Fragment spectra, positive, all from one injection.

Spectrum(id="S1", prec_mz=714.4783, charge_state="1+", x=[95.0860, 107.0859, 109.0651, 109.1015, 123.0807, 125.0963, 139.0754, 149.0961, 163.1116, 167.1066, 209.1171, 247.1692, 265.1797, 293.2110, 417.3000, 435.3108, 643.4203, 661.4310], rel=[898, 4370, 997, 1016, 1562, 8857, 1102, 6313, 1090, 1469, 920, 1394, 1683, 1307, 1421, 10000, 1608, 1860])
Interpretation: Ion C38H68NO11+, likely [M+NH4]+ of C38H64O11; structure open. Eluted at 14.8 min.
Assigned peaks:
  95.0860 C7H11+
  107.0859 C8H11+
  109.0651 C7H9O+
  109.1015 C8H13+
  123.0807 C8H11O+
  125.0963 C8H13O+
  139.0754 C8H11O2+
  149.0961 C10H13O+
  163.1116 C11H15O+
  167.1066 C10H15O2+
  209.1171 C12H17O3+
  247.1692 C16H23O2+
  265.1797 C16H25O3+
  293.2110 C18H29O3+
  417.3000 C26H41O4+
  435.3108 C26H43O5+
  643.4203 C38H59O8+ (H9NO3 lost)
  661.4310 C38H61O9+ (2 H2O + NH3 lost)

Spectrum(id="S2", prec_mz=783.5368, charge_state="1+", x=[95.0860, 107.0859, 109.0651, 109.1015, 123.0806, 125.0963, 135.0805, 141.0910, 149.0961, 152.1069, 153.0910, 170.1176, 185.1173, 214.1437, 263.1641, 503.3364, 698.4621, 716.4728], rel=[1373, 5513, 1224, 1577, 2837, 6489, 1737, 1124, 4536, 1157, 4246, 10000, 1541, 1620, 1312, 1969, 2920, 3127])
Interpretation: Ion C42H75N2O11+, likely [M+NH4]+ of C42H71NO11; structure open. Eluted at 14.9 min.
Candidates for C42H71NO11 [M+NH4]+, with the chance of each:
  COC1CC(CC2CCC(C)C(C(C)C(N)=O)O2)OC2(OC(C)(C3CCC(C)(C4OC(C5OC(O)(COC(C)=O)C(C)CC5C)CC4C)O3)CC2C)C1C (in silico) (0.12)
  not listed (0.88)
Assigned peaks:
  95.0860 C7H11+
  107.0859 C8H11+
  109.0651 C7H9O+
  109.1015 C8H13+
  123.0806 C8H11O+
  125.0963 C8H13O+
  135.0805 C9H11O+
  141.0910 C8H13O2+
  149.0961 C10H13O+
  152.1069 C9H14NO+
  153.0910 C9H13O2+
  170.1176 C9H16NO2+
  185.1173 C10H17O3+
  214.1437 C11H20NO3+
  263.1641 C16H23O3+
  503.3364 C30H47O6+
  698.4621 C41H64NO8+ (CH11NO3 lost)
  716.4728 C41H66NO9+ (CH9NO2 lost)

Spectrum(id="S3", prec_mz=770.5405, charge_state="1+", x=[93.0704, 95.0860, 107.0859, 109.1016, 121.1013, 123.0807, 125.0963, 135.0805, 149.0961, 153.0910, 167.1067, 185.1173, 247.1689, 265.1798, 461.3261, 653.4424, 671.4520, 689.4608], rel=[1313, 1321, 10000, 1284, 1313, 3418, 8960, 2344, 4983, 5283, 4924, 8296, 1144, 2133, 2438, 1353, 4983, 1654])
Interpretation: Ion C42H76NO11+, likely [M+NH4]+ of C42H72O11; structure open. Eluted at 15.1 min.
Assigned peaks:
  93.0704 C7H9+
  95.0860 C7H11+
  107.0859 C8H11+
  109.1016 C8H13+
  121.1013 C9H13+
  123.0807 C8H11O+
  125.0963 C8H13O+
  135.0805 C9H11O+
  149.0961 C10H13O+
  153.0910 C9H13O2+
  167.1067 C10H15O2+
  185.1173 C10H17O3+
  247.1689 C16H23O2+
  265.1798 C16H25O3+
  461.3261 C28H45O5+
  653.4424 C40H61O7+ (C2H15NO4 lost)
  671.4520 C40H63O8+ (C2H13NO3 lost)

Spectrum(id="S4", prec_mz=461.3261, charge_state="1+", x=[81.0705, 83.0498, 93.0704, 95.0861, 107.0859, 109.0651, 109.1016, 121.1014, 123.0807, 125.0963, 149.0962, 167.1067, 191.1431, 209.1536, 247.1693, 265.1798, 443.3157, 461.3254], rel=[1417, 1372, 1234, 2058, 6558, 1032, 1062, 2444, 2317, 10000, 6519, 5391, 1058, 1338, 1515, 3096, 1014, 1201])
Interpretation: Tentative composition C28H45O5+. Eluted at 15.5 min.
Assigned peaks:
  81.0705 C6H9+
  83.0498 C5H7O+
  93.0704 C7H9+
  95.0861 C7H11+
  107.0859 C8H11+
  109.0651 C7H9O+
  109.1016 C8H13+
  121.1014 C9H13+
  123.0807 C8H11O+
  125.0963 C8H13O+
  149.0962 C10H13O+
  167.1067 C10H15O2+
  191.1431 C13H19O+
  209.1536 C13H21O2+
  247.1693 C16H23O2+
  265.1798 C16H25O3+ (C12H20O2 lost)
  443.3157 C28H43O4+ (H2O lost)
  461.3254 C28H45O5+ (precursor)

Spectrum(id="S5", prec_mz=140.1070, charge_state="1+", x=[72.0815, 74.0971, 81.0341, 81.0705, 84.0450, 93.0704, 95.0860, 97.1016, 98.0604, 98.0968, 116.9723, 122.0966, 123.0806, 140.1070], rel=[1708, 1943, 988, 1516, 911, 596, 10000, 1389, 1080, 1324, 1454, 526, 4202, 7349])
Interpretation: Ion formula C8H14NO+; adduct and structure open. Eluted at 15.7 min.
Assigned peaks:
  72.0815 C4H10N+ (C4H4O lost)
  74.0971 C4H12N+ (C4H2O lost)
  81.0341 C5H5O+ (C3H9N lost)
  81.0705 C6H9+ (C2H5NO lost)
  84.0450 C4H6NO+ (C4H8 lost)
  93.0704 C7H9+ (CH5NO lost)
  95.0860 C7H11+ (CH3NO lost)
  97.1016 C7H13+ (HNCO lost)
  98.0604 C5H8NO+ (C3H6 lost)
  98.0968 C6H12N+ (C2H2O lost)
  122.0966 C8H12N+ (H2O lost)
  123.0806 C8H11O+ (NH3 lost)
  140.1070 C8H14NO+ (precursor)

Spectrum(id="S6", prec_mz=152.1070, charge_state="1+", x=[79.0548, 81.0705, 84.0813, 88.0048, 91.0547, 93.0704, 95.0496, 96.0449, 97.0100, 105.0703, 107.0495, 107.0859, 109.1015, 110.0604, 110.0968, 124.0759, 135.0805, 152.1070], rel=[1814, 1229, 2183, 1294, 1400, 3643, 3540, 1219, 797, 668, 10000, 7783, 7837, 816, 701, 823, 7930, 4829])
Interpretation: Ion formula C9H14NO+; adduct and structure open. Eluted at 15.8 min.
Assigned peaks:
  79.0548 C6H7+ (C3H7NO lost)
  81.0705 C6H9+ (C3H5NO lost)
  84.0813 C5H10N+ (C4H4O lost)
  91.0547 C7H7+ (C2H7NO lost)
  93.0704 C7H9+ (C2H5NO lost)
  95.0496 C6H7O+ (C3H7N lost)
  96.0449 C5H6NO+ (C4H8 lost)
  105.0703 C8H9+ (CH5NO lost)
  107.0495 C7H7O+ (C2H7N lost)
  107.0859 C8H11+ (CH3NO lost)
  109.1015 C8H13+ (HNCO lost)
  110.0604 C6H8NO+ (C3H6 lost)
  110.0968 C7H12N+ (C2H2O lost)
  124.0759 C7H10NO+ (C2H4 lost)
  135.0805 C9H11O+ (NH3 lost)
  152.1070 C9H14NO+ (precursor)

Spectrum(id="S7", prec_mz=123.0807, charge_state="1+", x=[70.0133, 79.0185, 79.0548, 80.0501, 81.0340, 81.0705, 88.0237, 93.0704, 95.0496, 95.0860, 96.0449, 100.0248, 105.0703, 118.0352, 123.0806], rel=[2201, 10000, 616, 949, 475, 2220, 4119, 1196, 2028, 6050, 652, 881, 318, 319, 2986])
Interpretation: Ion C8H11O+, likely [M+H]+ of C8H10O; structure open. Eluted at 15.9 min.
Candidates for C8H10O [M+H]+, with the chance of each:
  4-Ethylphenol, CCc1ccc(O)cc1 (0.13)
  1-Phenylethanol, CC(O)c1ccccc1 (0.05)
  2-Methylbenzyl alcohol, Cc1ccccc1CO (0.04)
  2,6-Xylenol, Cc1cccc(C)c1O (0.03)
  not listed (0.75)
Assigned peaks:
  79.0185 C5H3O+ (C3H8 lost)
  79.0548 C6H7+ (C2H4O lost)
  81.0340 C5H5O+ (C3H6 lost)
  81.0705 C6H9+ (C2H2O lost)
  93.0704 C7H9+ (CH2O lost)
  95.0496 C6H7O+ (C2H4 lost)
  95.0860 C7H11+ (CO lost)
  123.0806 C8H11O+ (precursor)

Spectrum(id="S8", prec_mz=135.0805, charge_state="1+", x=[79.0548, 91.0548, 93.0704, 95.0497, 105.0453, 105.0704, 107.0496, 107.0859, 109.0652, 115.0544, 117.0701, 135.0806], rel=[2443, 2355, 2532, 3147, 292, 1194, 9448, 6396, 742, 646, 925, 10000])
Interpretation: Ion formula C9H11O+; adduct and structure open. Class: Phenol ethers. Eluted at 15.9 min.
Assigned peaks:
  79.0548 C6H7+ (C3H4O lost)
  91.0548 C7H7+ (C2H4O lost)
  93.0704 C7H9+ (C2H2O lost)
  95.0497 C6H7O+ (C3H4 lost)
  105.0704 C8H9+ (CH2O lost)
  107.0496 C7H7O+ (C2H4 lost)
  107.0859 C8H11+ (CO lost)
  109.0652 C7H9O+ (C2H2 lost)
  117.0701 C9H9+ (H2O lost)
  135.0806 C9H11O+ (precursor)

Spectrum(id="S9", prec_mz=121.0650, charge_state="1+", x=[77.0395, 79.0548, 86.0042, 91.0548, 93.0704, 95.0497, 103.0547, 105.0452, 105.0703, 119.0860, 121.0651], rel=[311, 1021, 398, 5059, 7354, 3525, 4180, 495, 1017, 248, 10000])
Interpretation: Ion formula C8H9O+; adduct and structure open. Class: Benzene and substituted derivatives. Eluted at 16.0 min.
Assigned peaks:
  77.0395 C6H5+ (C2H4O lost)
  79.0548 C6H7+ (C2H2O lost)
  91.0548 C7H7+ (CH2O lost)
  93.0704 C7H9+ (CO lost)
  95.0497 C6H7O+ (C2H2 lost)
  103.0547 C8H7+ (H2O lost)
  121.0651 C8H9O+ (precursor)

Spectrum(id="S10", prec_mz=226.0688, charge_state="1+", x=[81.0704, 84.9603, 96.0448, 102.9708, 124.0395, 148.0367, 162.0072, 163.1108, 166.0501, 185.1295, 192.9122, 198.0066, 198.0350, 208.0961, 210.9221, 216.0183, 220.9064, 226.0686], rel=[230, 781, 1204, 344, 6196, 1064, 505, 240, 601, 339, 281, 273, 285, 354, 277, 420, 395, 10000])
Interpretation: Ion formula C8H13NNaO5+; adduct and structure open. This ion alone may not settle the call. Eluted at 16.0 min.
Assigned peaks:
  96.0448 C5H6NO+ (C3H7NaO4 lost)
  124.0395 C6H6NO2+ (C2H7NaO3 lost)
  148.0367 C6H7NNaO2+ (C2H6O3 lost)
  166.0501 C8H8NO3+ (H5NaO2 lost)
  226.0686 C8H13NNaO5+ (precursor)

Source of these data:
Source: Streptomyces sp. 11-1-2
MS platform: Q Exactive
Study design: Streptomyces sp. 11-1-2, a potato scab pathogen, was cultured on two nutrient-rich agar media to profile its specialized metabolites, including the phytotoxins nigericin and geldanamycin. Extracts from strain cultures were compared with medium-only controls.
Time: 14 days
Medium: yeast extract-malt extract-starch agar
Material: agar culture ethyl acetate extract
Strain: 11-1-2
Genotype: wild type
Dataset: Metabolomics of plant pathogen Streptomyces sp. 11-1-2
Accession: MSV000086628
